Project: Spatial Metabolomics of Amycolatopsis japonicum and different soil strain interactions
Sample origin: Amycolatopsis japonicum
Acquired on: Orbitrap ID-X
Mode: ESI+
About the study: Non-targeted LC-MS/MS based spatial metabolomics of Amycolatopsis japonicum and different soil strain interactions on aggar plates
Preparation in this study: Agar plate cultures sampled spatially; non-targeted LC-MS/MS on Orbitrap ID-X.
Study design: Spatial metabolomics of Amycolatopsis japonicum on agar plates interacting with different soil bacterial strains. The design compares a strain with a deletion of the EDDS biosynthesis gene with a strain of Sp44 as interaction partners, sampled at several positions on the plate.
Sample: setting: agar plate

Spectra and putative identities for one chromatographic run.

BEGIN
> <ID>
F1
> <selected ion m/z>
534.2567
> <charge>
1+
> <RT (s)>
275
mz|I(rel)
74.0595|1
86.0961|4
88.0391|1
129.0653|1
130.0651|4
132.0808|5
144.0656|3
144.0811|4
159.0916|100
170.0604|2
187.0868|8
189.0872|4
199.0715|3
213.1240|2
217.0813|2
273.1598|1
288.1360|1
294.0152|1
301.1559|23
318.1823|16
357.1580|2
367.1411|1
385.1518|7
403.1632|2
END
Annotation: Unassigned.

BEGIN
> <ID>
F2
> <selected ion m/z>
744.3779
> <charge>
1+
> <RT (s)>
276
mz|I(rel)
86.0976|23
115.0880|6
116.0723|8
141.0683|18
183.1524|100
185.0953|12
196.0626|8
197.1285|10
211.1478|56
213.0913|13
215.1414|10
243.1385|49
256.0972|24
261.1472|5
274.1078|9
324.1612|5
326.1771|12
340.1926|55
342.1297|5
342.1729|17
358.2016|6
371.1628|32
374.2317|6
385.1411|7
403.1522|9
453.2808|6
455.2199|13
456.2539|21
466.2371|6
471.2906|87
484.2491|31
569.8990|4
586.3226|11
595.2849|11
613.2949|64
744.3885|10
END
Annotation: No annotation.

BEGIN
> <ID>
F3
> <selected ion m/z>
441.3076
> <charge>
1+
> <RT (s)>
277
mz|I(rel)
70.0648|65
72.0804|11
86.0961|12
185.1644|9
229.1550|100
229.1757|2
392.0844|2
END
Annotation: Ion C22H41N4O5+, likely [M+H]+ of C22H40N4O5; structure open. Estimated probability 0.98.
Chance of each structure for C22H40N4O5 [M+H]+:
- CCC(C)C(N)C(=O)NC(C(=O)N1CCCC1C(=O)NC(C(=O)O)C(C)CC)C(C)C (in silico) 0.13
- other 0.87
Annotated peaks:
- m/z 70.0648 C4H8N+
- m/z 72.0804 C4H10N+
- m/z 86.0961 C5H12N+
- m/z 185.1644 C10H21N2O+
- m/z 229.1550 C11H21N2O3+

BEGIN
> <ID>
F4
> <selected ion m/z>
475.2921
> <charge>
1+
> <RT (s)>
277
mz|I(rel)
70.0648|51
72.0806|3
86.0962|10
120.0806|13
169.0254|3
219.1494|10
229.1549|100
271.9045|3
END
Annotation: Ion formula C25H39N4O5+; adduct and structure open. Class: Polypeptides. Estimated probability 1.00.
Annotated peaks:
- m/z 70.0648 C4H8N+
- m/z 86.0962 C5H12N+
- m/z 120.0806 C8H10N+
- m/z 219.1494 C13H19N2O+
- m/z 229.1549 C11H21N2O3+

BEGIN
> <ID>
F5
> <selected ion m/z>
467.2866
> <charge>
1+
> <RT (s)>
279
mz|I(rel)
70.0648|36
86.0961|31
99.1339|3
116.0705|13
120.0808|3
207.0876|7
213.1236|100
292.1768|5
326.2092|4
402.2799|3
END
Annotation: Ion C23H39N4O6+, likely [M+H]+ of C23H38N4O6; structure open. Class: Polypeptides. Estimated probability 0.97.
Annotated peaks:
- m/z 70.0648 C4H8N+
- m/z 86.0961 C5H12N+
- m/z 116.0705 C5H10NO2+
- m/z 207.0876 C9H11N4O2+
- m/z 213.1236 C10H17N2O3+

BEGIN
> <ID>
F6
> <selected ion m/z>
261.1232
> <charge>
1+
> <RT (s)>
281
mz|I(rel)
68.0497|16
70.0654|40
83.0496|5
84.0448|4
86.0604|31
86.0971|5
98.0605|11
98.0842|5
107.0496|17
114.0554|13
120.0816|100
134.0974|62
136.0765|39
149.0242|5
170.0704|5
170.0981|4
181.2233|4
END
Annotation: Ion C14H17N2O3+, likely [M+H]+ of C14H16N2O3; structure open. Class: Carboxylic acids and derivatives. Estimated probability 0.91.
Chance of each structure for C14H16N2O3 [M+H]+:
- cyclo(Phe-4-Hyp), O=C1C(Cc2ccccc2)N=C(O)C2CC(O)CN12 0.30
- cyclo(tyrosyl-prolyl), O=C1NC(Cc2ccc(O)cc2)C(=O)N2CCCC12 0.27
- cyclo(-L-Phe-D-6-Hyp), O=C1C(Cc2ccccc2)N=C(O)C2(O)CCCN12 0.09
- O=C1NC(Cc2ccccc2)C(=O)N2CCC(O)C12 0.03
- other 0.31
Annotated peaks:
- m/z 68.0497 C4H6N+
- m/z 70.0654 C4H8N+
- m/z 83.0496 C5H7O+
- m/z 84.0448 C4H6NO+
- m/z 86.0604 C4H8NO+
- m/z 86.0971 C5H12N+
- m/z 98.0605 C5H8NO+
- m/z 107.0496 C7H7O+
- m/z 114.0554 C5H8NO2+
- m/z 120.0816 C8H10N+
- m/z 136.0765 C8H10NO+
- m/z 149.0242 C8H5O3+

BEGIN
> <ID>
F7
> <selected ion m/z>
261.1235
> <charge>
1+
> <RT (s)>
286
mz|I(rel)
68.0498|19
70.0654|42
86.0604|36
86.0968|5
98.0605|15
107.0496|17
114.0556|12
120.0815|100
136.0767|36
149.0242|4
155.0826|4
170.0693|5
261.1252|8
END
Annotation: Ion C14H17N2O3+, likely [M+H]+ of C14H16N2O3; structure open. Class: Carboxylic acids and derivatives. Estimated probability 0.94.
Chance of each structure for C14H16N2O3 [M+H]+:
- cyclo(Phe-4-Hyp), O=C1C(Cc2ccccc2)N=C(O)C2CC(O)CN12 0.30
- cyclo(tyrosyl-prolyl), O=C1NC(Cc2ccc(O)cc2)C(=O)N2CCCC12 0.27
- cyclo(-L-Phe-D-6-Hyp), O=C1C(Cc2ccccc2)N=C(O)C2(O)CCCN12 0.09
- O=C1NC(Cc2ccccc2)C(=O)N2CCC(O)C12 0.03
- other 0.31
Annotated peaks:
- m/z 68.0498 C4H6N+
- m/z 70.0654 C4H8N+
- m/z 86.0604 C4H8NO+
- m/z 86.0968 C5H12N+
- m/z 98.0605 C5H8NO+
- m/z 107.0496 C7H7O+
- m/z 114.0556 C5H8NO2+
- m/z 120.0815 C8H10N+
- m/z 149.0242 C8H5O3+
- m/z 261.1252 precursor

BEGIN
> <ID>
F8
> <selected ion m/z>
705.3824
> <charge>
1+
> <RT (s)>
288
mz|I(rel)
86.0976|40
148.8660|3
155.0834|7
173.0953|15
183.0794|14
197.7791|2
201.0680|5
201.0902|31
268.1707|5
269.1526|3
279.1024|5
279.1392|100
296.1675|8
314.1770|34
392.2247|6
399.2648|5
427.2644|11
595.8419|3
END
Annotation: No annotation.

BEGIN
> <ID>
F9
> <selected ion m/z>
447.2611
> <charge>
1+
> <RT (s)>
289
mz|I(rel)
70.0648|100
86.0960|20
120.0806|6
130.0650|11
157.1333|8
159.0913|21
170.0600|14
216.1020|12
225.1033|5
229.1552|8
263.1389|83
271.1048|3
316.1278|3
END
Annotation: Ion C23H35N4O5+, likely [M+H]+ of C23H34N4O5; structure open. Class: Polypeptides. Estimated probability 0.97.
Annotated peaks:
- m/z 70.0648 C4H8N+
- m/z 86.0960 C5H12N+
- m/z 120.0806 C8H10N+
- m/z 130.0650 C9H8N+
- m/z 157.1333 C8H17N2O+
- m/z 159.0913 C10H11N2+
- m/z 170.0600 C11H8NO+
- m/z 216.1020 C13H14NO2+
- m/z 229.1552 C11H21N2O3+
- m/z 263.1389 C14H19N2O3+

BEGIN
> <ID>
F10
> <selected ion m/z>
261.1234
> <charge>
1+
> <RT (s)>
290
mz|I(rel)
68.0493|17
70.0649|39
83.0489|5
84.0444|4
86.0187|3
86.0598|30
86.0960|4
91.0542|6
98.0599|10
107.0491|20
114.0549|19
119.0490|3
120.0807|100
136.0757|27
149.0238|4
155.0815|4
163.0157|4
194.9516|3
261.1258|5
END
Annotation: Ion formula C14H17N2O3+; adduct and structure open. Class: Carboxylic acids and derivatives. Estimated probability 1.00.
Annotated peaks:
- m/z 68.0493 C4H6N+
- m/z 70.0649 C4H8N+
- m/z 83.0489 C5H7O+
- m/z 84.0444 C4H6NO+
- m/z 86.0598 C4H8NO+
- m/z 91.0542 C7H7+
- m/z 98.0599 C5H8NO+
- m/z 107.0491 C7H7O+
- m/z 114.0549 C5H8NO2+
- m/z 120.0807 C8H10N+
- m/z 136.0757 C8H10NO+
- m/z 149.0238 C8H5O3+
- m/z 155.0815 C7H11N2O2+
- m/z 261.1258 precursor

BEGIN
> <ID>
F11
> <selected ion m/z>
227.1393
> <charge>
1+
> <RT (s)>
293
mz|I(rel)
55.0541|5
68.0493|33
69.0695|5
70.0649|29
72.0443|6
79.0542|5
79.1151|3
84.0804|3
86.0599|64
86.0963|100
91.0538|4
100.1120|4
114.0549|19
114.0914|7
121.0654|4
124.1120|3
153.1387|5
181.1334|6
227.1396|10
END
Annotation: Tentative: cyclo(L-Leu-L-4-Hyp) (C11H18N2O3, [M+H]+), CC(C)CC1NC(=O)C2CC(O)CN2C1=O, or a close isomer. Class: Organic acids and derivatives / Carboxylic acids and derivatives.
Annotated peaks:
- m/z 68.0493 C4H6N+
- m/z 69.0695 C5H9+
- m/z 70.0649 C4H8N+
- m/z 72.0443 C3H6NO+
- m/z 86.0599 C4H8NO+
- m/z 86.0963 C5H12N+
- m/z 114.0549 C5H8NO2+
- m/z 114.0914 C6H12NO+
- m/z 124.1120 C8H14N+
- m/z 153.1387 C9H17N2+ loss of C2H2O3
- m/z 181.1334 C10H17N2O+ loss of CH2O2
- m/z 227.1396 precursor

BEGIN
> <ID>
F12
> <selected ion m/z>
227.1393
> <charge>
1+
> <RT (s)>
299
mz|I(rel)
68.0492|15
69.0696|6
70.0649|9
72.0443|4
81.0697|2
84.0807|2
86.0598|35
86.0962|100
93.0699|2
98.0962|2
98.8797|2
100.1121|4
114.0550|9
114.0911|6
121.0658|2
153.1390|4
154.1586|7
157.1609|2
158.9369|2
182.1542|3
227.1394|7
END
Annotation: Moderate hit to cyclo(L-Leu-L-4-Hyp), CC(C)CC1NC(=O)C2CC(O)CN2C1=O; C11H18N2O3 as [M+H]+. The formula is firmer than the structure. (Organic acids and derivatives / Carboxylic acids and derivatives).
Annotated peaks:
- m/z 68.0492 C4H6N+
- m/z 86.0598 C4H8NO+
- m/z 86.0962 C5H12N+
- m/z 114.0550 C5H8NO2+
- m/z 114.0911 C6H12NO+
- m/z 153.1390 C9H17N2+ loss of C2H2O3
- m/z 227.1394 precursor

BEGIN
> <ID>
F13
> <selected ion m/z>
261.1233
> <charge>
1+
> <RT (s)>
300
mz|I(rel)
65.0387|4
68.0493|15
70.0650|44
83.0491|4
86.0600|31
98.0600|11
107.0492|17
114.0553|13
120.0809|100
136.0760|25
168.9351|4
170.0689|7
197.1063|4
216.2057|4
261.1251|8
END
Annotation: Ion formula C14H17N2O3+; adduct and structure open. Class: Carboxylic acids and derivatives. Estimated probability 1.00.
Annotated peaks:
- m/z 65.0387 C5H5+
- m/z 68.0493 C4H6N+
- m/z 70.0650 C4H8N+
- m/z 86.0600 C4H8NO+
- m/z 98.0600 C5H8NO+
- m/z 107.0492 C7H7O+
- m/z 114.0553 C5H8NO2+
- m/z 120.0809 C8H10N+
- m/z 136.0760 C8H10NO+
- m/z 261.1251 precursor

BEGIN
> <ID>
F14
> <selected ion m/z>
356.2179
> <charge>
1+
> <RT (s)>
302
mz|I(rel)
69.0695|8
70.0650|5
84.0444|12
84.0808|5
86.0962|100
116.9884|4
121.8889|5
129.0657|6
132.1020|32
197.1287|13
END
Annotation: Ion formula C17H30N3O5+; adduct and structure open. Estimated probability 1.00.
Annotated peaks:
- m/z 69.0695 C5H9+
- m/z 70.0650 C4H8N+
- m/z 84.0444 C4H6NO+
- m/z 84.0808 C5H10N+
- m/z 86.0962 C5H12N+
- m/z 129.0657 C5H9N2O2+
- m/z 132.1020 C6H14NO2+
- m/z 197.1287 C10H17N2O2+

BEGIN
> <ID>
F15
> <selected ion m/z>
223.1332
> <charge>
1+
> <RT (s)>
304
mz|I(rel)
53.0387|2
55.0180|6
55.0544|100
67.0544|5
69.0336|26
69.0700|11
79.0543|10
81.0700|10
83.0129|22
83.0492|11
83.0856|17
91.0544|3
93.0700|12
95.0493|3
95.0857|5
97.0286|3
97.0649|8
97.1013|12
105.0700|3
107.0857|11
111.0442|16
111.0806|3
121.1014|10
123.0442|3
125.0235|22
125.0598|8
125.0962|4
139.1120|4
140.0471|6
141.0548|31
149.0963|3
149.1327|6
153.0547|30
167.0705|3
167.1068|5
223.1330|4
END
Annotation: Ion formula C13H19O3+; adduct and structure open. Estimated probability 1.00.
Annotated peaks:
- m/z 55.0180 C3H3O+
- m/z 55.0544 C4H7+
- m/z 67.0544 C5H7+
- m/z 69.0336 C4H5O+
- m/z 69.0700 C5H9+
- m/z 79.0543 C6H7+
- m/z 81.0700 C6H9+
- m/z 83.0129 C4H3O2+
- m/z 83.0492 C5H7O+
- m/z 83.0856 C6H11+
- m/z 93.0700 C7H9+
- m/z 95.0857 C7H11+
- m/z 97.0649 C6H9O+
- m/z 97.1013 C7H13+
- m/z 107.0857 C8H11+
- m/z 111.0442 C6H7O2+
- m/z 121.1014 C9H13+
- m/z 125.0235 C6H5O3+ loss of C7H14
- m/z 125.0598 C7H9O2+ loss of C6H10O
- m/z 141.0548 C7H9O3+ loss of C6H10
- m/z 149.1327 C11H17+ loss of C2H2O3
- m/z 153.0547 C8H9O3+ loss of C5H10
- m/z 167.1068 C10H15O2+ loss of C3H4O
- m/z 223.1330 precursor

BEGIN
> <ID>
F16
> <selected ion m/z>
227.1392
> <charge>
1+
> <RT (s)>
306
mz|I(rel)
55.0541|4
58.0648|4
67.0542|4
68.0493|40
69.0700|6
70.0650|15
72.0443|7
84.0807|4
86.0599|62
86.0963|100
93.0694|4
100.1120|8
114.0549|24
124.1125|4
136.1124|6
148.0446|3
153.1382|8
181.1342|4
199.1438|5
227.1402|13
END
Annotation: C11H18N2O3, [M+H]+: cyclo(L-Leu-L-4-Hyp) or an isomer (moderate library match). CC(C)CC1NC(=O)C2CC(O)CN2C1=O. Belongs to Organic acids and derivatives / Carboxylic acids and derivatives.
Annotated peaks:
- m/z 68.0493 C4H6N+
- m/z 86.0599 C4H8NO+
- m/z 86.0963 C5H12N+
- m/z 114.0549 C5H8NO2+
- m/z 136.1124 C9H14N+ loss of C2H5NO3
- m/z 153.1382 C9H17N2+ loss of C2H2O3
- m/z 181.1342 C10H17N2O+ loss of CH2O2
- m/z 199.1438 C10H19N2O2+ loss of CO
- m/z 227.1402 precursor

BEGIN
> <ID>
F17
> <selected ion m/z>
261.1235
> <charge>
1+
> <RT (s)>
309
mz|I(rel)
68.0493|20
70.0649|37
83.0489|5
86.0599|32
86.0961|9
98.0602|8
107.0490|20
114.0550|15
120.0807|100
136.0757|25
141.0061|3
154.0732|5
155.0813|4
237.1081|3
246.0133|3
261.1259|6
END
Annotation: Ion formula C14H17N2O3+; adduct and structure open. Class: Carboxylic acids and derivatives. Estimated probability 1.00.
Annotated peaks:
- m/z 68.0493 C4H6N+
- m/z 70.0649 C4H8N+
- m/z 83.0489 C5H7O+
- m/z 86.0599 C4H8NO+
- m/z 86.0961 C5H12N+
- m/z 98.0602 C5H8NO+
- m/z 107.0490 C7H7O+
- m/z 114.0550 C5H8NO2+
- m/z 120.0807 C8H10N+
- m/z 136.0757 C8H10NO+
- m/z 261.1259 precursor

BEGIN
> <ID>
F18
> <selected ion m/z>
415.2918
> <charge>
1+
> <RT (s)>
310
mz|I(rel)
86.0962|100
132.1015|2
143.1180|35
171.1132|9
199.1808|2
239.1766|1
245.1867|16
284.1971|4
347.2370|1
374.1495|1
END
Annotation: Ion C20H39N4O5+, likely [M+H]+ of C20H38N4O5; structure open. Class: Polypeptides. Estimated probability 0.99.
Annotated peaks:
- m/z 86.0962 C5H12N+
- m/z 143.1180 C7H15N2O+
- m/z 171.1132 C8H15N2O2+
- m/z 245.1867 C12H25N2O3+
